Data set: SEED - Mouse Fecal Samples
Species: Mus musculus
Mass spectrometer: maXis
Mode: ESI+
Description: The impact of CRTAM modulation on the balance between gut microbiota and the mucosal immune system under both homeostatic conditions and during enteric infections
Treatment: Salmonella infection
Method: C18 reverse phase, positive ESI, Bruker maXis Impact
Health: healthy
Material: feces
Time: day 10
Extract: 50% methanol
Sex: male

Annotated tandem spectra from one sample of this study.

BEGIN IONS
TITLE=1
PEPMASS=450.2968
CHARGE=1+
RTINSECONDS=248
450.2971 100 C24H40N3O5+ precursor
110.0704 70 C5H8N3+
156.0760 54 C6H10N3O2+
404.2877 33 C23H38N3O3+ loss of CH2O2
136.0618 15
405.2893 12
112.0847 9
432.3092 5
95.0609 5 C5H7N2+
406.3011 5
149.1327 3
157.0800 3
191.0706 3
177.1282 3
435.2958 3
197.1302 3
175.1088 3
95.0853 2
130.0686 2
143.0875 2
150.0619 2
139.0491 2
108.0865 2
79.0539 2
83.0563 2
111.0440 2
END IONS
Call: Level 3: related to *NC(Cc1ncc[nH]1)C(=O)O with * = one 18:2 acyl chain, with +O2 (+31.9898 Da). (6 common, 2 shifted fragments) Ion C24H40N3O5+, neutral C24H39N3O5. Treat the relationship as a lead only.

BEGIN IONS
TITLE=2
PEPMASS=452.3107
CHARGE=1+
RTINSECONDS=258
452.3105 100 C24H42N3O5+ precursor
110.0707 45 C5H8N3+
156.0755 34 C6H10N3O2+
406.3074 28
408.3192 10 C23H42N3O3+ loss of CO2
407.3067 9
112.0864 5 C5H10N3+
95.0597 4 C5H7N2+
157.0794 3
173.1316 3 C13H17+
111.0542 2 C5H7N2O+
147.1152 2 C11H15+
140.0763 2
434.3105 2
145.1006 2
267.2055 2
93.0436 2
450.2867 1
135.1151 1
83.0872 1
119.0855 1
81.0686 1
208.1202 1
135.0786 1
253.2007 1
99.0780 1
371.1714 1
98.1025 1
111.0732 1
187.1459 1
120.0800 1
235.0917 1
271.1999 1
388.2944 1
END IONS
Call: Ion C24H42N3O5+, likely [M+H]+ of C24H41N3O5; structure open. Estimated probability 0.93.
Structure candidates for C24H41N3O5 [M+H]+, most likely first: 0.12 O=C(O)CCCCCCCCCCCCCCCCC(=O)NC(Cc1cnc[nH]1)C(=O)O (in silico); 0.04 O=C(CCCCCCCC1OC1CCCCCCCCO)NC(Cc1cnc[nH]1)C(=O)O (in silico); 0.84 none of these

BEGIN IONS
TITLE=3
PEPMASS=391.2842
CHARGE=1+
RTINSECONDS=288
355.2630 100 C24H35O2+ loss of 2 H2O
159.1162 67 C12H15+
147.1164 41 C11H15+
161.1321 35 C12H17+
135.1159 31 C10H15+
356.2659 24
173.1322 23 C13H17+
199.1466 22 C15H19+
145.1005 21 C11H13+
133.1004 21 C10H13+
337.2517 20 C24H33O+ loss of 3 H2O
213.1630 18 C16H21+
131.0843 17 C10H11+
149.1316 17 C11H17+
105.0687 16 C8H9+
185.1319 15 C14H17+
175.1474 14 C13H19+
121.1003 14 C9H13+
195.1377 14 C12H19O2+
109.1005 13 C8H13+
119.0843 13 C9H11+
177.1254 12 C12H17O+
227.1792 12 C17H23+
207.1362 10 C13H19O2+
95.0841 10 C7H11+
157.1003 10 C12H13+
107.0846 10 C8H11+
187.1474 9 C14H19+
193.1208 9 C12H17O2+
373.2721 9 C24H37O3+ loss of H2O
215.1789 9 C16H23+
93.0690 9 C7H9+
201.1646 8
241.1935 8 C18H25+
254.2004 8
255.2095 8 C19H27+
END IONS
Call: Ion C24H39O4+, likely [M+H]+ of C24H38O4; structure open. Estimated probability 0.81.
Structure candidates, most likely first: 0.16 CC(CCC(=O)O)C1CCC2C3CC(=O)C4CC(O)CCC4(C)C3CCC12C as [M+H]+; 0.06 3beta,7beta-Dihydroxychol-5-en-24-oic Acid, CC(CCC(=O)O)C1CCC2C3C(O)C=C4CC(O)CCC4(C)C3CCC12C as [M+H]+; 0.04 Muricholic acid, CC(CCC(=O)O)C1CCC2C3C(O)C(O)C4CC(O)CCC4(C)C3CCC12C as [M+H-H2O]+; 0.04 12alpha-hydroxy-3-oxo-5beta-cholan-24-oate, CC(CCC(=O)O)C1CCC2C3CCC4CC(=O)CCC4(C)C3CC(O)C12C as [M+H]+; 0.70 none of these

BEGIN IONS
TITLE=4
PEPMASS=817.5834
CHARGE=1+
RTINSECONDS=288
355.2625 100 C24H35O2+
373.2730 53 C24H37O3+
356.2661 25
374.2753 16
337.2517 14 C24H33O+
159.1165 6 C12H15+
313.2155 3
357.2682 3
391.2842 3
319.2405 3
338.2533 3
161.1319 3
147.1163 3
343.2617 2
END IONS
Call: Composition C48H81O10+; not identified further. Likely class: Steroids and steroid derivatives. Estimated probability 1.00.
Structure candidates for C24H40O5 [2M+H]+, most likely first: 0.30 cholic acid, CC(CCC(=O)O)C1CCC2C3C(O)CC4CC(O)CCC4(C)C3CC(O)C12C; 0.70 none of these

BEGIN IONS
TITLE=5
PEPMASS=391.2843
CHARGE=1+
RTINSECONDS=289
355.2628 100 C24H35O2+ loss of 2 H2O
159.1160 61 C12H15+
337.2521 57 C24H33O+ loss of 3 H2O
133.1002 37 C10H13+
161.1322 35 C12H17+
121.0999 31 C9H13+
147.1160 29 C11H15+
145.1004 28 C11H13+
173.1305 27 C13H17+
213.1623 25 C16H21+
119.0854 24 C9H11+
177.1258 23 C12H17O+
135.1165 23 C10H15+
356.2661 22
107.0841 21 C8H11+
199.1476 20 C15H19+
338.2577 19
131.0846 19 C10H11+
319.2433 18
175.1465 18 C13H19+
171.1160 17 C13H15+
227.1776 16 C17H23+
185.1311 15 C14H17+
207.1366 15 C13H19O2+
95.0850 14 C7H11+
195.1361 14 C12H19O2+
93.0679 13 C7H9+
157.1003 13 C12H13+
163.1114 13 C11H15O+
81.0701 13 C6H9+
201.1632 12 C15H21+
215.1776 12 C16H23+
211.1478 11 C16H19+
109.0999 11 C8H13+
315.2320 11 C21H31O2+ loss of C3H8O2
105.0695 11 C8H9+
END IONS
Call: Ion C24H39O4+, likely [M+H]+ of C24H38O4; structure open. Estimated probability 0.80.
Structure candidates, most likely first: 0.16 CC(CCC(=O)O)C1CCC2C3CC(=O)C4CC(O)CCC4(C)C3CCC12C as [M+H]+; 0.06 3beta,7beta-Dihydroxychol-5-en-24-oic Acid, CC(CCC(=O)O)C1CCC2C3C(O)C=C4CC(O)CCC4(C)C3CCC12C as [M+H]+; 0.04 Muricholic acid, CC(CCC(=O)O)C1CCC2C3C(O)C(O)C4CC(O)CCC4(C)C3CCC12C as [M+H-H2O]+; 0.04 12alpha-hydroxy-3-oxo-5beta-cholan-24-oate, CC(CCC(=O)O)C1CCC2C3CCC4CC(=O)CCC4(C)C3CC(O)C12C as [M+H]+; 0.70 none of these
